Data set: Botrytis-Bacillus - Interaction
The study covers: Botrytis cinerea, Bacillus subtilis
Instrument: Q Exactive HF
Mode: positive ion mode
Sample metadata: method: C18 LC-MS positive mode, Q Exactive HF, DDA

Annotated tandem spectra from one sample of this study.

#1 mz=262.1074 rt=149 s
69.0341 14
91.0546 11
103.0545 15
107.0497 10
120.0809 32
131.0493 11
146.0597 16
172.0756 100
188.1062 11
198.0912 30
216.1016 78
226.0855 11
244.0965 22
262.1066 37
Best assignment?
Ion formula C14H16NO4+; adduct and structure open. Likely class: Carboxylic acids and derivatives. Estimated probability 1.00.
Peak assignments: 69.0341 C4H5O+; 91.0546 C7H7+; 103.0545 C8H7+; 107.0497 C7H7O+; 120.0809 C8H10N+; 131.0493 C9H7O+; 146.0597 C9H8NO+; 172.0756 C11H10NO+; 198.0912 C13H12NO+; 216.1016 C13H14NO2+; 244.0965 C14H14NO3+; 262.1066 C14H16NO4+ (precursor)

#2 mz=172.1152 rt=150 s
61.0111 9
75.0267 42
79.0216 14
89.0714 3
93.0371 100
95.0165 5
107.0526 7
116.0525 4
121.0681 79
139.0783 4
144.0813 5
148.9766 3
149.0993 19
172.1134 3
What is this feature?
Unknown.

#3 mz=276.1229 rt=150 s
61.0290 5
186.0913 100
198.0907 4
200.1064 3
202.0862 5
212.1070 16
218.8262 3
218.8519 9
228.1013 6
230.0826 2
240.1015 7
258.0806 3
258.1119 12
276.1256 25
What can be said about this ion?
Ion formula C15H18NO4+; adduct and structure open. Estimated probability 0.99.
Peak assignments: 61.0290 C2H5O2+; 186.0913 C12H12NO+; 202.0862 C12H12NO2+; 212.1070 C14H14NO+; 240.1015 C15H14NO2+; 276.1256 C15H18NO4+ (precursor)

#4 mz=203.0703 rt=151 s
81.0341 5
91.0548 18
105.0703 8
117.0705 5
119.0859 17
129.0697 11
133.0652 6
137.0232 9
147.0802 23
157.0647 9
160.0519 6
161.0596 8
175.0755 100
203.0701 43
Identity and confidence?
Ion formula C12H11O3+; adduct and structure open. Estimated probability 1.00.
Peak assignments: 81.0341 C5H5O+; 91.0548 C7H7+; 105.0703 C8H9+; 117.0705 C9H9+; 119.0859 C9H11+; 129.0697 C10H9+; 133.0652 C9H9O+; 137.0232 C7H5O3+; 147.0802 C10H11O+; 157.0647 C11H9O+; 161.0596 C10H9O2+; 175.0755 C11H11O2+; 203.0701 C12H11O3+ (precursor)

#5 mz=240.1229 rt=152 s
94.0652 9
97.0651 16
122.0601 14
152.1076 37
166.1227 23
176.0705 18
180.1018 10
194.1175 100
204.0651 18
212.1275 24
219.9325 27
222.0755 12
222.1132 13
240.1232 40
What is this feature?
Ion formula C12H18NO4+; adduct and structure open. Estimated probability 1.00.
Peak assignments: 94.0652 C6H8N+; 97.0651 C6H9O+; 122.0601 C7H8NO+; 152.1076 C9H14NO+; 166.1227 C10H16NO+; 176.0705 C10H10NO2+; 180.1018 C10H14NO2+; 194.1175 C11H16NO2+; 222.1132 C12H16NO3+; 240.1232 C12H18NO4+ (precursor)

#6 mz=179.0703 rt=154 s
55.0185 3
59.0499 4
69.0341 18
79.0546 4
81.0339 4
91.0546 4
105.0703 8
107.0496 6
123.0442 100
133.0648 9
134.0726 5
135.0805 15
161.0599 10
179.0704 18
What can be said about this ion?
Ion formula C10H11O3+; adduct and structure open. Estimated probability 1.00.
Peak assignments: 69.0341 C4H5O+; 79.0546 C6H7+; 105.0703 C8H9+; 107.0496 C7H7O+; 123.0442 C7H7O2+; 133.0648 C9H9O+; 135.0805 C9H11O+; 161.0599 C10H9O2+; 179.0704 C10H11O3+ (precursor)

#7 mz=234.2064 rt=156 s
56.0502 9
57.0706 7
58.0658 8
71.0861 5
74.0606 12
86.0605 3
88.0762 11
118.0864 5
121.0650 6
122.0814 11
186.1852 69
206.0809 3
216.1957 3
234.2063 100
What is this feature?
Ion formula C12H28NO3+; adduct and structure open. Estimated probability 0.99.
Peak assignments: 56.0502 C3H6N+; 57.0706 C4H9+; 58.0658 C3H8N+; 71.0861 C5H11+; 74.0606 C3H8NO+; 88.0762 C4H10NO+; 118.0864 C5H12NO2+; 122.0814 C4H12NO3+; 186.1852 C11H24NO+; 216.1957 C12H26NO2+; 234.2063 C12H28NO3+ (precursor)

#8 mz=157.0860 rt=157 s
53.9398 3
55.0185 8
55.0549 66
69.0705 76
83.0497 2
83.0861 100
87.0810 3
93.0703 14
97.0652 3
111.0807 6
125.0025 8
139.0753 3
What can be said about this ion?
Ion formula C8H13O3+; adduct and structure open. Estimated probability 1.00.
Peak assignments: 55.0185 C3H3O+; 55.0549 C4H7+; 69.0705 C5H9+; 83.0861 C6H11+; 93.0703 C7H9+; 111.0807 C7H11O+

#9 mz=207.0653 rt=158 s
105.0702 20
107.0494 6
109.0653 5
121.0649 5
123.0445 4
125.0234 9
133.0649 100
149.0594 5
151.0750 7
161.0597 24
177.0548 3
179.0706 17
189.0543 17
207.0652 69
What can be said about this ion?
Ion formula C11H11O4+; adduct and structure open. Estimated probability 1.00.
Peak assignments: 105.0702 C8H9+; 107.0494 C7H7O+; 109.0653 C7H9O+; 121.0649 C8H9O+; 123.0445 C7H7O2+; 125.0234 C6H5O3+; 133.0649 C9H9O+; 149.0594 C9H9O2+; 151.0750 C9H11O2+; 161.0597 C10H9O2+; 179.0706 C10H11O3+; 189.0543 C11H9O3+; 207.0652 C11H11O4+ (precursor)

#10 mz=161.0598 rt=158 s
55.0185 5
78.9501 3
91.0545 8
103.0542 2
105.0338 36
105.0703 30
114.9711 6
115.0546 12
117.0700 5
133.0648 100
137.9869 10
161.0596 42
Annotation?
Ion formula C10H9O2+; adduct and structure open. Estimated probability 1.00. May be an in-source fragment of 9.
Peak assignments: 55.0185 C3H3O+; 91.0545 C7H7+; 105.0338 C7H5O+; 105.0703 C8H9+; 115.0546 C9H7+; 117.0700 C9H9+; 133.0648 C9H9O+; 161.0596 C10H9O2+ (precursor)

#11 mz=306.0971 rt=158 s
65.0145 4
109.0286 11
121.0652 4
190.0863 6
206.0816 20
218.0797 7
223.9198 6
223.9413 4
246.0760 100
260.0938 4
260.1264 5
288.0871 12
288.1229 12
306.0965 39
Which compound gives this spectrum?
C15H16NO6+; most likely C15H15NO6 as [M+H]+. No structure assigned. Estimated probability 0.75.
Peak assignments: 109.0286 C6H5O2+; 190.0863 C11H12NO2+; 206.0816 C11H12NO3+; 246.0760 C13H12NO4+; 288.0871 C15H14NO5+; 306.0965 C15H16NO6+ (precursor)

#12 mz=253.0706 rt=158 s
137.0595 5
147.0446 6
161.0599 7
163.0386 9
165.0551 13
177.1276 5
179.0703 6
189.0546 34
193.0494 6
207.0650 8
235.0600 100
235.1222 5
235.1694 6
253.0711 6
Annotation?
C12H13O6+; most likely C12H12O6 as [M+H]+. No structure assigned. Estimated probability 0.97.
Peak assignments: 137.0595 C8H9O2+; 147.0446 C9H7O2+; 161.0599 C10H9O2+; 163.0386 C9H7O3+; 165.0551 C9H9O3+; 179.0703 C10H11O3+; 189.0546 C11H9O3+; 193.0494 C10H9O4+; 207.0650 C11H11O4+; 235.0600 C12H11O5+; 253.0711 C12H13O6+ (precursor)

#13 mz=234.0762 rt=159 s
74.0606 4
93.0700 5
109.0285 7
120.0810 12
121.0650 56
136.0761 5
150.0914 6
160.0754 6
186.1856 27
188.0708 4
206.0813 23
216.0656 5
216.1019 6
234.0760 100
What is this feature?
Ion formula C12H12NO4+; adduct and structure open. Estimated probability 0.99.
Peak assignments: 93.0700 C7H9+; 109.0285 C6H5O2+; 120.0810 C8H10N+; 121.0650 C8H9O+; 136.0761 C8H10NO+; 150.0914 C9H12NO+; 160.0754 C10H10NO+; 188.0708 C11H10NO2+; 206.0813 C11H12NO3+; 216.0656 C12H10NO3+; 234.0760 C12H12NO4+ (precursor)

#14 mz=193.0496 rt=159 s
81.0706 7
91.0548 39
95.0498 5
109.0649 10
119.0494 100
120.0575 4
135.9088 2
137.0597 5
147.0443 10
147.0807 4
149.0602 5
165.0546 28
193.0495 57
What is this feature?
Ion formula C10H9O4+; adduct and structure open. Estimated probability 1.00.
Peak assignments: 91.0548 C7H7+; 95.0498 C6H7O+; 109.0649 C7H9O+; 119.0494 C8H7O+; 137.0597 C8H9O2+; 147.0443 C9H7O2+; 149.0602 C9H9O2+; 165.0546 C9H9O3+; 193.0495 C10H9O4+ (precursor)

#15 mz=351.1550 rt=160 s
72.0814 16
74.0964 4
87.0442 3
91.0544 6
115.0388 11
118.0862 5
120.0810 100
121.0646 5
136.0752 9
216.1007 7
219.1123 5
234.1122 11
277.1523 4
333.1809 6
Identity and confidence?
Ion formula C17H23N2O6+; adduct and structure open. This ion alone may not settle the call. Estimated probability 0.91.
Peak assignments: 72.0814 C4H10N+; 74.0964 C4H12N+; 91.0544 C7H7+; 115.0388 C5H7O3+; 118.0862 C5H12NO2+; 120.0810 C8H10N+; 121.0646 C8H9O+; 136.0752 C8H10NO+; 234.1122 C13H16NO3+

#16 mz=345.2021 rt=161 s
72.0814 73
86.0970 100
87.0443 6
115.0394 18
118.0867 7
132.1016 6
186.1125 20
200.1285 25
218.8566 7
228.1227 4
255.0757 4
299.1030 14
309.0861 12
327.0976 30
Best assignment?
C16H29N2O6+; most likely C16H28N2O6 as [M+H]+. No structure assigned. Likely class: Carboxylic acids and derivatives. Estimated probability 0.99.
Peak assignments: 72.0814 C4H10N+; 86.0970 C5H12N+; 87.0443 C4H7O2+; 115.0394 C5H7O3+; 118.0867 C5H12NO2+; 132.1016 C6H14NO2+; 186.1125 C9H16NO3+; 200.1285 C10H18NO3+; 228.1227 C11H18NO4+

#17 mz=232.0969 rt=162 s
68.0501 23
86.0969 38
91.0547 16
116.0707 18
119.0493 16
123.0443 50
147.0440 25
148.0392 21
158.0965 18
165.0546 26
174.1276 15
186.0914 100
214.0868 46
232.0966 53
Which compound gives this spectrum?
C13H14NO3+; most likely C13H13NO3 as [M+H]+. No structure assigned. Estimated probability 0.96.
Peak assignments: 68.0501 C4H6N+; 91.0547 C7H7+; 116.0707 C5H10NO2+; 119.0493 C8H7O+; 123.0443 C7H7O2+; 147.0440 C9H7O2+; 148.0392 C8H6NO2+; 158.0965 C11H12N+; 165.0546 C9H9O3+; 186.0914 C12H12NO+; 214.0868 C13H12NO2+; 232.0966 C13H14NO3+ (precursor)
Candidates for C13H13NO3 [M+H]+, with the chance of each: 3-(4-hydroxyphenyl)-2-pyrrol-1-ylpropanoic acid, O=C(O)C(Cc1ccc(O)cc1)n1cccc1 0.46; not listed 0.54

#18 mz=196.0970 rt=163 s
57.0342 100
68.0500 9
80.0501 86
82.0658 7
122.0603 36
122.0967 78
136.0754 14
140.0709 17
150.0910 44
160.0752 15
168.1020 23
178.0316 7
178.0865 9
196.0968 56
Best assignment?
C10H14NO3+; most likely C10H13NO3 as [M+H]+. No structure assigned. Estimated probability 0.95.
Peak assignments: 57.0342 C3H5O+; 68.0500 C4H6N+; 80.0501 C5H6N+; 82.0658 C5H8N+; 122.0603 C7H8NO+; 122.0967 C8H12N+; 136.0754 C8H10NO+; 140.0709 C7H10NO2+; 150.0910 C9H12NO+; 160.0752 C10H10NO+; 168.1020 C9H14NO2+; 178.0865 C10H12NO2+; 196.0968 C10H14NO3+ (precursor)
Candidates for C10H13NO3 [M+H]+, with the chance of each: 3-(3-propanoylpyrrol-1-yl)propanoic acid, CCC(=O)c1ccn(CCC(=O)O)c1 0.19; 3-(4-ethyl-5-formyl-1H-pyrrol-3-yl)propanoic acid, CCc1c(CCC(=O)O)c[nH]c1C=O 0.04; not listed 0.77

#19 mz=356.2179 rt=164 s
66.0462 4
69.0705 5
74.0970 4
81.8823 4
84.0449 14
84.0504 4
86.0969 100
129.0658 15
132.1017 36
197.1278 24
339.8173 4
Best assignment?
Ion formula C17H30N3O5+; adduct and structure open. Estimated probability 1.00.
Peak assignments: 69.0705 C5H9+; 74.0970 C4H12N+; 84.0449 C4H6NO+; 86.0969 C5H12N+; 129.0658 C5H9N2O2+; 132.1017 C6H14NO2+

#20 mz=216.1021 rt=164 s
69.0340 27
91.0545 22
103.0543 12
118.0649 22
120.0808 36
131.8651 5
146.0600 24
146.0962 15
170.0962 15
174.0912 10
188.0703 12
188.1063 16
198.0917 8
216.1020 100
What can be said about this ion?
Ion formula C13H14NO2+; adduct and structure open. Estimated probability 1.00.
Peak assignments: 69.0340 C4H5O+; 91.0545 C7H7+; 103.0543 C8H7+; 118.0649 C8H8N+; 120.0808 C8H10N+; 146.0600 C9H8NO+; 146.0962 C10H12N+; 170.0962 C12H12N+; 174.0912 C11H12NO+; 188.0703 C11H10NO2+; 198.0917 C13H12NO+; 216.1020 C13H14NO2+ (precursor)
